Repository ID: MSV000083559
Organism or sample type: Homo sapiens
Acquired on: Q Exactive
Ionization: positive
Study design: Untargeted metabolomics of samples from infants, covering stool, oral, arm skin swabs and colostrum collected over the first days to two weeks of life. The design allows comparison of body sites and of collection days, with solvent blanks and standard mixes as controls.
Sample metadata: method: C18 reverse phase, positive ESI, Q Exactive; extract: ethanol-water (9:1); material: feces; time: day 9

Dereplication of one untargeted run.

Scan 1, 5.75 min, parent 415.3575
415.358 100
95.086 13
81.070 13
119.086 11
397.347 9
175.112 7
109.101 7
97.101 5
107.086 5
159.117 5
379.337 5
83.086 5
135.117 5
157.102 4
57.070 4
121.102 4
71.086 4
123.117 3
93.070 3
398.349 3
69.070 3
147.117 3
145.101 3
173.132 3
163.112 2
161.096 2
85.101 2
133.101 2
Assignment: Likely formula C28H46O2 ([M+H]+, ion C28H47O2+).
Fragment ions: m/z 415.358 precursor; m/z 397.347 C28H45O+; m/z 379.337 C28H43+; m/z 175.112 C12H15O+; m/z 173.132 C13H17+; m/z 163.112 C11H15O+; m/z 161.096 C11H13O+; m/z 159.117 C12H15+; m/z 157.102 C12H13+; m/z 147.117 C11H15+; m/z 145.101 C11H13+; m/z 135.117 C10H15+; m/z 133.101 C10H13+; m/z 123.117 C9H15+; m/z 121.102 C9H13+; m/z 119.086 C9H11+; m/z 109.101 C8H13+; m/z 107.086 C8H11+; m/z 97.101 C7H13+; m/z 95.086 C7H11+; m/z 93.070 C7H9+; m/z 85.101 C6H13+; m/z 83.086 C6H11+; m/z 81.070 C6H9+; m/z 71.086 C5H11+; m/z 69.070 C5H9+; m/z 57.070 C4H9+
Ranked candidates for C28H46O2 [M+H]+: 7-Ketocampesterol, CC(C)C(C)CCC(C)C1CCC2C3C(=O)C=C4CC(O)CCC4(C)C3CCC12C 0.12; CC(C)C(C)CCC(C)C1CCC2C3C(C=O)=C4CC(O)CCC4(C)C3CCC12C 0.10; 5a-Campestan-3,6-dion, CC(C)C(C)CCC(C)C1CCC2C3CC(=O)C4CC(=O)CCC4(C)C3CCC12C 0.04; CCC(CCCC1CCC2C3C(=O)C=C4CC(O)CCC4(C)C3CCC12C)C(C)C 0.04; CC(CCCC(C)(C)C)C1CCC2C3C(=O)C=C4CC(O)CCC4(C)C3CCC12C 0.03; other 0.67

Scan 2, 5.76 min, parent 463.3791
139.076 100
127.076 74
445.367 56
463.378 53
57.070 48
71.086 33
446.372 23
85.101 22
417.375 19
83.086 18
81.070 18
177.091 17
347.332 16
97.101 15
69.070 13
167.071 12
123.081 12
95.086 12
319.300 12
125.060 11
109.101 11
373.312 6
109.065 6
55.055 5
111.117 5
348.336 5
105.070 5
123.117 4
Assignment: The ion is C29H51O4+.
Fragment ions: m/z 463.378 precursor; m/z 445.367 C29H49O3+; m/z 417.375 C28H49O2+; m/z 373.312 C25H41O2+; m/z 347.332 C24H43O+; m/z 319.300 C22H39O+; m/z 177.091 C11H13O2+; m/z 167.071 C9H11O3+; m/z 139.076 C8H11O2+; m/z 127.076 C7H11O2+; m/z 125.060 C7H9O2+; m/z 123.117 C9H15+; m/z 123.081 C8H11O+; m/z 111.117 C8H15+; m/z 109.101 C8H13+; m/z 109.065 C7H9O+; m/z 105.070 C8H9+; m/z 97.101 C7H13+; m/z 95.086 C7H11+; m/z 85.101 C6H13+; m/z 83.086 C6H11+; m/z 81.070 C6H9+; m/z 71.086 C5H11+; m/z 69.070 C5H9+; m/z 57.070 C4H9+; m/z 55.055 C4H7+

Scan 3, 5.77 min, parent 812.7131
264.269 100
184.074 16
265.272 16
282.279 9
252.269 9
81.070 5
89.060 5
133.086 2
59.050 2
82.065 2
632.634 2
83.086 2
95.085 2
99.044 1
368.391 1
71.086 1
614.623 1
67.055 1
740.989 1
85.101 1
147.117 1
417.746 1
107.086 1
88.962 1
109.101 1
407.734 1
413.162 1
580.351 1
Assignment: No annotation.

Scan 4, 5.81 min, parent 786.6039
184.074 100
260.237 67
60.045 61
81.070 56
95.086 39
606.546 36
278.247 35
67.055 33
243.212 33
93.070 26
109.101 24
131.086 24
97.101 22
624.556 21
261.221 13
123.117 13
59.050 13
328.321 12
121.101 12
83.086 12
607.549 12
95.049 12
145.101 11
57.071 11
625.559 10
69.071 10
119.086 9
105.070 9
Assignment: [M+H]+ of PC 36:2, C44H84NO8P (rule-based lipid annotation). Only the total of carbons and double bonds is known.
Fragment ions: m/z 625.559 C42H73O3+; m/z 624.556 C38H74NO5+; m/z 606.546 C38H72NO4+; m/z 328.321 C20H42NO2+; m/z 278.247 C18H32NO+; m/z 261.221 C18H29O+; m/z 260.237 C18H30N+; m/z 243.212 C18H27+; m/z 184.074 C5H15NO4P+; m/z 145.101 C11H13+; m/z 131.086 C10H11+; m/z 123.117 C9H15+; m/z 121.101 C9H13+; m/z 119.086 C9H11+; m/z 109.101 C8H13+; m/z 105.070 C8H9+; m/z 97.101 C7H13+; m/z 95.086 C7H11+; m/z 95.049 C6H7O+; m/z 93.070 C7H9+; m/z 83.086 C6H11+; m/z 81.070 C6H9+; m/z 69.071 C5H9+; m/z 67.055 C5H7+; m/z 60.045 C2H6NO+; m/z 59.050 C3H7O+; m/z 57.071 C4H9+

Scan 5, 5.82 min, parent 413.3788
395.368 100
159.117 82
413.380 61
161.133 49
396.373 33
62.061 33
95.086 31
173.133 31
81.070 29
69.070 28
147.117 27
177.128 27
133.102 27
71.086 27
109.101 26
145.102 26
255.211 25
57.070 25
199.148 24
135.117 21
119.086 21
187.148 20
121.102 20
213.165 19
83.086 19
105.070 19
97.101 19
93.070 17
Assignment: The ion is C29H49O+. Class: Steroids and steroid derivatives.
Fragment ions: m/z 413.380 precursor; m/z 395.368 C29H47+; m/z 255.211 C19H27+; m/z 213.165 C16H21+; m/z 199.148 C15H19+; m/z 187.148 C14H19+; m/z 177.128 C12H17O+; m/z 173.133 C13H17+; m/z 161.133 C12H17+; m/z 159.117 C12H15+; m/z 147.117 C11H15+; m/z 145.102 C11H13+; m/z 135.117 C10H15+; m/z 133.102 C10H13+; m/z 121.102 C9H13+; m/z 119.086 C9H11+; m/z 109.101 C8H13+; m/z 105.070 C8H9+; m/z 97.101 C7H13+; m/z 95.086 C7H11+; m/z 93.070 C7H9+; m/z 83.086 C6H11+; m/z 81.070 C6H9+; m/z 71.086 C5H11+; m/z 69.070 C5H9+; m/z 57.070 C4H9+

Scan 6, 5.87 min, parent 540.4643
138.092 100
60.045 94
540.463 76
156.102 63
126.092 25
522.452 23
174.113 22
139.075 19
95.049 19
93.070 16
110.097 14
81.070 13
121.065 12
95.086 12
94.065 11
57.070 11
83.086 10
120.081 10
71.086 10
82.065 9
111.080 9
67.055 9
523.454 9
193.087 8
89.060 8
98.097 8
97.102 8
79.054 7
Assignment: Ion formula probably C32H62NO5+. This ion alone may not settle the call.
Fragment ions: m/z 540.463 precursor; m/z 522.452 C32H60NO4+; m/z 193.087 C11H13O3+; m/z 174.113 C8H16NO3+; m/z 156.102 C8H14NO2+; m/z 139.075 C8H11O2+; m/z 121.065 C8H9O+; m/z 111.080 C7H11O+; m/z 97.102 C7H13+; m/z 95.086 C7H11+; m/z 95.049 C6H7O+; m/z 93.070 C7H9+; m/z 83.086 C6H11+; m/z 81.070 C6H9+; m/z 79.054 C6H7+; m/z 71.086 C5H11+; m/z 67.055 C5H7+; m/z 57.070 C4H9+

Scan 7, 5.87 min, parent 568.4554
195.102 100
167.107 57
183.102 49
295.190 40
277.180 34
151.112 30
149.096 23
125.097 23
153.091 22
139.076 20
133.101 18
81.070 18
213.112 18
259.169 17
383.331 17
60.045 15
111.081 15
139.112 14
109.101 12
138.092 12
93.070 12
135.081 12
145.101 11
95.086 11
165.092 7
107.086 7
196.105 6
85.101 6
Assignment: Likely formula C33H58O6 ([M+NH4]+, ion C33H62NO6+).
Fragment ions: m/z 295.190 C17H27O4+; m/z 277.180 C17H25O3+; m/z 259.169 C17H23O2+; m/z 213.112 C11H17O4+; m/z 195.102 C11H15O3+; m/z 183.102 C10H15O3+; m/z 167.107 C10H15O2+; m/z 165.092 C10H13O2+; m/z 153.091 C9H13O2+; m/z 151.112 C10H15O+; m/z 149.096 C10H13O+; m/z 145.101 C11H13+; m/z 139.112 C9H15O+; m/z 139.076 C8H11O2+; m/z 135.081 C9H11O+; m/z 133.101 C10H13+; m/z 125.097 C8H13O+; m/z 111.081 C7H11O+; m/z 109.101 C8H13+; m/z 107.086 C8H11+; m/z 95.086 C7H11+; m/z 93.070 C7H9+; m/z 85.101 C6H13+; m/z 81.070 C6H9+

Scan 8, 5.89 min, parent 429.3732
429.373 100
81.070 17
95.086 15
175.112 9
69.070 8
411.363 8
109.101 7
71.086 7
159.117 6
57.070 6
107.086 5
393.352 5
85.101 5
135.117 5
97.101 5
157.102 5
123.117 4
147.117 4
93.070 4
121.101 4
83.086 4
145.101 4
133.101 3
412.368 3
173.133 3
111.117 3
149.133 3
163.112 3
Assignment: Level 3: related to the [M+H-H2O]+ ion of cholestan-6-oxo-3,5-diol (LMST01010126), CC(C)CCCC(C)C1CCC2C3CC(=O)C4(O)CC(O)CCC4(C)C3CCC12C, with +C2H4 (+28.0313 Da). Ion formula C29H49O2+. The link is tentative.
Fragment ions: m/z 429.373 precursor; m/z 411.363 C29H47O+; m/z 393.352 C29H45+; m/z 175.112 C12H15O+; m/z 173.133 C13H17+; m/z 163.112 C11H15O+; m/z 159.117 C12H15+; m/z 157.102 C12H13+; m/z 149.133 C11H17+; m/z 147.117 C11H15+; m/z 145.101 C11H13+; m/z 135.117 C10H15+; m/z 133.101 C10H13+; m/z 123.117 C9H15+; m/z 121.101 C9H13+; m/z 111.117 C8H15+; m/z 109.101 C8H13+; m/z 107.086 C8H11+; m/z 97.101 C7H13+; m/z 95.086 C7H11+; m/z 93.070 C7H9+; m/z 85.101 C6H13+; m/z 83.086 C6H11+; m/z 81.070 C6H9+; m/z 71.086 C5H11+; m/z 69.070 C5H9+; m/z 57.070 C4H9+

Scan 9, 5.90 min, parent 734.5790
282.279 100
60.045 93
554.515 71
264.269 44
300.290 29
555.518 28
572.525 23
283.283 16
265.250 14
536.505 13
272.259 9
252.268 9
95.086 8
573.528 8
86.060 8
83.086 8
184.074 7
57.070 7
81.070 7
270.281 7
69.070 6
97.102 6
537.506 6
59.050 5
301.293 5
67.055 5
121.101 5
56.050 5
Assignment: Likely formula C40H79NO10 ([M+H]+, ion C40H80NO10+).
Fragment ions: m/z 572.525 C34H70NO5+; m/z 554.515 C34H68NO4+; m/z 536.505 C34H66NO3+; m/z 300.290 C18H38NO2+; m/z 282.279 C18H36NO+; m/z 272.259 C16H34NO2+; m/z 270.281 C17H36NO+; m/z 264.269 C18H34N+; m/z 252.268 C17H34N+; m/z 121.101 C9H13+; m/z 97.102 C7H13+; m/z 95.086 C7H11+; m/z 86.060 C4H8NO+; m/z 83.086 C6H11+; m/z 81.070 C6H9+; m/z 69.070 C5H9+; m/z 67.055 C5H7+; m/z 60.045 C2H6NO+; m/z 59.050 C3H7O+; m/z 57.070 C4H9+; m/z 56.050 C3H6N+

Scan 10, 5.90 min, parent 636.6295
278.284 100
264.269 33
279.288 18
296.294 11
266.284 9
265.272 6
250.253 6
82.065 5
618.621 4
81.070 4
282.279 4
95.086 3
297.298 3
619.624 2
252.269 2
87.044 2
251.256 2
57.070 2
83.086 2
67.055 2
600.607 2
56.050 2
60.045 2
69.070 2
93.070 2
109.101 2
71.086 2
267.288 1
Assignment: ceramide; Cer 41:1;O2; C41H81NO3; [M+H]+. Sum composition; the individual chains are not resolved.
Fragment ions: m/z 618.621 C41H80NO2+; m/z 296.294 C19H38NO+; m/z 278.284 C19H36N+; m/z 266.284 C18H36N+; m/z 264.269 C18H34N+; m/z 250.253 C17H32N+; m/z 82.065 C5H8N+

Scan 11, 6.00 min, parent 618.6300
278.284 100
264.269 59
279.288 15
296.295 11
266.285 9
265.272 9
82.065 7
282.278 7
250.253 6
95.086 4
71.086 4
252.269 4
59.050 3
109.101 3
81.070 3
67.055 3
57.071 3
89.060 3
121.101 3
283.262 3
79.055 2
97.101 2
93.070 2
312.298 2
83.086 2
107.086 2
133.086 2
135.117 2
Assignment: No annotation.

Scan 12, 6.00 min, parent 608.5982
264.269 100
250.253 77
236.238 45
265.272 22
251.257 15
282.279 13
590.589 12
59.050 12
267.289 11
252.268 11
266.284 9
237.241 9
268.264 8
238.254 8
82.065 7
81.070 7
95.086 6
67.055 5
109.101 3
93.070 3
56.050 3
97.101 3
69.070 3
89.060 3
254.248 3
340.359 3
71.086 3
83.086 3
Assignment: Fragments are those of a ceramide. Mass fits Cer 39:1;O2, C39H77NO3, as [M+H]+.
Fragment ions: m/z 590.589 C39H76NO2+; m/z 282.279 C18H36NO+; m/z 268.264 C17H34NO+; m/z 266.284 C18H36N+; m/z 264.269 C18H34N+; m/z 252.268 C17H34N+; m/z 250.253 C17H32N+; m/z 238.254 C16H32N+; m/z 236.238 C16H30N+; m/z 95.086 C7H11+; m/z 82.065 C5H8N+; m/z 81.070 C6H9+; m/z 67.055 C5H7+; m/z 59.050 C3H7O+

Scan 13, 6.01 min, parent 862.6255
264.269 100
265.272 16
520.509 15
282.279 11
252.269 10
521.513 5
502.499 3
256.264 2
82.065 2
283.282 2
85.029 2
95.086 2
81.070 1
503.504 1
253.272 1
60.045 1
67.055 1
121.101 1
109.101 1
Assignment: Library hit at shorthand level: Hex2Cer 18:1;O2/16:0 | C46H87NO13 | [M+H]+.
Fragment ions: m/z 520.509 C34H66NO2+; m/z 502.499 C34H64NO+; m/z 282.279 C18H36NO+; m/z 264.269 C18H34N+; m/z 256.264 C16H34NO+; m/z 252.269 C17H34N+; m/z 95.086 C7H11+; m/z 85.029 C4H5O2+; m/z 82.065 C5H8N+

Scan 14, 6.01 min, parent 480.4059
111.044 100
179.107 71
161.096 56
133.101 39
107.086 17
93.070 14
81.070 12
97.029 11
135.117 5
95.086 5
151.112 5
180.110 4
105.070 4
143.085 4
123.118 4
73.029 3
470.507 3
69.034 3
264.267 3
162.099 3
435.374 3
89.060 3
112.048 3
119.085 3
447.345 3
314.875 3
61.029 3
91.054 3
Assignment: Likely formula C29H50O4 ([M+NH4]+, ion C29H54NO4+).
Fragment ions: m/z 179.107 C11H15O2+; m/z 161.096 C11H13O+; m/z 151.112 C10H15O+; m/z 143.085 C11H11+; m/z 135.117 C10H15+; m/z 133.101 C10H13+; m/z 111.044 C6H7O2+; m/z 107.086 C8H11+; m/z 105.070 C8H9+; m/z 97.029 C5H5O2+; m/z 95.086 C7H11+; m/z 93.070 C7H9+; m/z 81.070 C6H9+

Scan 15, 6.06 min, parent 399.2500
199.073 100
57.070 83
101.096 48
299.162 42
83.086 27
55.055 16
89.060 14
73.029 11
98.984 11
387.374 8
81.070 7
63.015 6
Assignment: C18H39O7P, seen as [M+H]+; assigned to Tri(butoxyethyl)phosphate, CCCCOCCOP(=O)(OCCOCCCC)OCCOCCCC. Class: Organic phosphoric acids and derivatives.
Fragment ions: m/z 299.162 C12H28O6P+ from *OP(=O)(OCCOCCCC)OCCOCCCC; m/z 199.073 C6H16O5P+; m/z 101.096 C6H13O+ from *CCOCCCC; m/z 98.984 H4O4P+; m/z 89.060 C4H9O2+; m/z 83.086 C6H11+; m/z 81.070 C6H9+; m/z 73.029 C3H5O2+; m/z 57.070 C4H9+ from *CCCC; m/z 55.055 C4H7+
Ranked candidates for C18H39O7P [M+H]+: Tri(butoxyethyl)phosphate, CCCCOCCOP(=O)(OCCOCCCC)OCCOCCCC 0.95; other 0.05

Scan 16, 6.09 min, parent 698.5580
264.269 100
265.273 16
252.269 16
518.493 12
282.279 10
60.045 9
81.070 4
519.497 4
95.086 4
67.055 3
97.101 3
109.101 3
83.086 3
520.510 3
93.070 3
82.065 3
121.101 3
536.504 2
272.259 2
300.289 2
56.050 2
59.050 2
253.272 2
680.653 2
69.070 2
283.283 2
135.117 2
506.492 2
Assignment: Fragments are those of a hexosylceramide. Mass fits HexCer 18:1;O2/16:1, C40H75NO8, as [M+H]+. Double-bond positions are not determined.
Fragment ions: m/z 518.493 C34H64NO2+; m/z 282.279 C18H36NO+; m/z 264.269 C18H34N+; m/z 252.269 C17H34N+; m/z 81.070 C6H9+; m/z 60.045 C2H6NO+

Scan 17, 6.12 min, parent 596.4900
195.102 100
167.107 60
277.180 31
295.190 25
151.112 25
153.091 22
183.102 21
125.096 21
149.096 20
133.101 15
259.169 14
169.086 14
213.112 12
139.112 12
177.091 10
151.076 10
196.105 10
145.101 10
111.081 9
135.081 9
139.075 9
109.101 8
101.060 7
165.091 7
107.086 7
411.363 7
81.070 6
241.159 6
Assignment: Likely formula C35H62O6 ([M+NH4]+, ion C35H66NO6+).
Fragment ions: m/z 295.190 C17H27O4+; m/z 277.180 C17H25O3+; m/z 259.169 C17H23O2+; m/z 241.159 C17H21O+; m/z 213.112 C11H17O4+; m/z 195.102 C11H15O3+; m/z 183.102 C10H15O3+; m/z 177.091 C11H13O2+; m/z 169.086 C9H13O3+; m/z 167.107 C10H15O2+; m/z 165.091 C10H13O2+; m/z 153.091 C9H13O2+; m/z 151.112 C10H15O+; m/z 151.076 C9H11O2+; m/z 149.096 C10H13O+; m/z 145.101 C11H13+; m/z 139.112 C9H15O+; m/z 139.075 C8H11O2+; m/z 135.081 C9H11O+; m/z 133.101 C10H13+; m/z 125.096 C8H13O+; m/z 111.081 C7H11O+; m/z 109.101 C8H13+; m/z 107.086 C8H11+; m/z 101.060 C5H9O2+; m/z 81.070 C6H9+

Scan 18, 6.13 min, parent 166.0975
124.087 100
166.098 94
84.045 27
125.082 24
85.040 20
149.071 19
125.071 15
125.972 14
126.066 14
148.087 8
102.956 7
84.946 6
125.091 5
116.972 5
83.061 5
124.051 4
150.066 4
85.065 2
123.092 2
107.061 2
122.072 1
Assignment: The ion is C8H12N3O+.
Fragment ions: m/z 166.098 precursor; m/z 149.071 C8H9N2O+; m/z 148.087 C8H10N3+; m/z 126.066 C5H8N3O+; m/z 125.071 C6H9N2O+; m/z 124.087 C6H10N3+; m/z 124.051 C5H6N3O+; m/z 85.040 C3H5N2O+; m/z 84.045 C4H6NO+; m/z 83.061 C4H7N2+

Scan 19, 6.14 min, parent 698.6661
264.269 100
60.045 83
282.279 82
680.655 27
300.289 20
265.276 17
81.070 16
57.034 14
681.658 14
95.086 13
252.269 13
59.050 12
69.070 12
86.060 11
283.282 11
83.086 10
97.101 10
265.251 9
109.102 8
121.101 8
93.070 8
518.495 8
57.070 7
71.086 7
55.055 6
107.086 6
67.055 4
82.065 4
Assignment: The ion is C43H88NO5+.
Fragment ions: m/z 680.655 C43H86NO4+; m/z 300.289 C18H38NO2+; m/z 282.279 C18H36NO+; m/z 264.269 C18H34N+; m/z 252.269 C17H34N+; m/z 121.101 C9H13+; m/z 109.102 C8H13+; m/z 107.086 C8H11+; m/z 97.101 C7H13+; m/z 95.086 C7H11+; m/z 93.070 C7H9+; m/z 86.060 C4H8NO+; m/z 83.086 C6H11+; m/z 81.070 C6H9+; m/z 71.086 C5H11+; m/z 69.070 C5H9+; m/z 60.045 C2H6NO+; m/z 59.050 C3H7O+; m/z 57.070 C4H9+; m/z 57.034 C3H5O+; m/z 55.055 C4H7+

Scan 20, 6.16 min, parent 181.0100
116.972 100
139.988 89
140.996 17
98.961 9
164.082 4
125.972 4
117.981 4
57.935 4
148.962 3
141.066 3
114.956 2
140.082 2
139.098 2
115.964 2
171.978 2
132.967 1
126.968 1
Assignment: Not annotated.

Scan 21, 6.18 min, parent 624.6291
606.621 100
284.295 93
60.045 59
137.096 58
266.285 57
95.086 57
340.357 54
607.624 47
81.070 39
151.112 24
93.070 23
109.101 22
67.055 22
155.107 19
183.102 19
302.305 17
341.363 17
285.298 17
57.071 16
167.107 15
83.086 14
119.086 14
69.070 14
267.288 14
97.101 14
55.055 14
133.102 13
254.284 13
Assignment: [M+H]+ of Cer 40:0;O2, C40H81NO3.
Fragment ions: m/z 606.621 C40H80NO2+; m/z 340.357 C22H46NO+; m/z 302.305 C18H40NO2+; m/z 284.295 C18H38NO+; m/z 266.285 C18H36N+; m/z 254.284 C17H36N+; m/z 167.107 C10H15O2+; m/z 155.107 C9H15O2+; m/z 151.112 C10H15O+; m/z 137.096 C9H13O+; m/z 133.102 C10H13+; m/z 119.086 C9H11+; m/z 109.101 C8H13+; m/z 97.101 C7H13+; m/z 95.086 C7H11+; m/z 93.070 C7H9+; m/z 83.086 C6H11+; m/z 81.070 C6H9+; m/z 69.070 C5H9+; m/z 67.055 C5H7+; m/z 60.045 C2H6NO+; m/z 57.071 C4H9+; m/z 55.055 C4H7+

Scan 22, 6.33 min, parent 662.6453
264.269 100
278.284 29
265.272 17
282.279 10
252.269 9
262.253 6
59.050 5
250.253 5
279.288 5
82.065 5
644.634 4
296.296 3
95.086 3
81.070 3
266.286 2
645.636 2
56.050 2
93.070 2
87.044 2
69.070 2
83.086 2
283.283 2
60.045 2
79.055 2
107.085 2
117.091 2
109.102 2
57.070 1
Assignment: Level 3: Cer 18:1;O2/25:1 | C43H83NO3 | [M+H]+.
Fragment ions: m/z 644.634 C43H82NO2+; m/z 282.279 C18H36NO+; m/z 278.284 C19H36N+; m/z 264.269 C18H34N+; m/z 262.253 C18H32N+; m/z 252.269 C17H34N+; m/z 250.253 C17H32N+; m/z 82.065 C5H8N+; m/z 59.050 C3H7O+
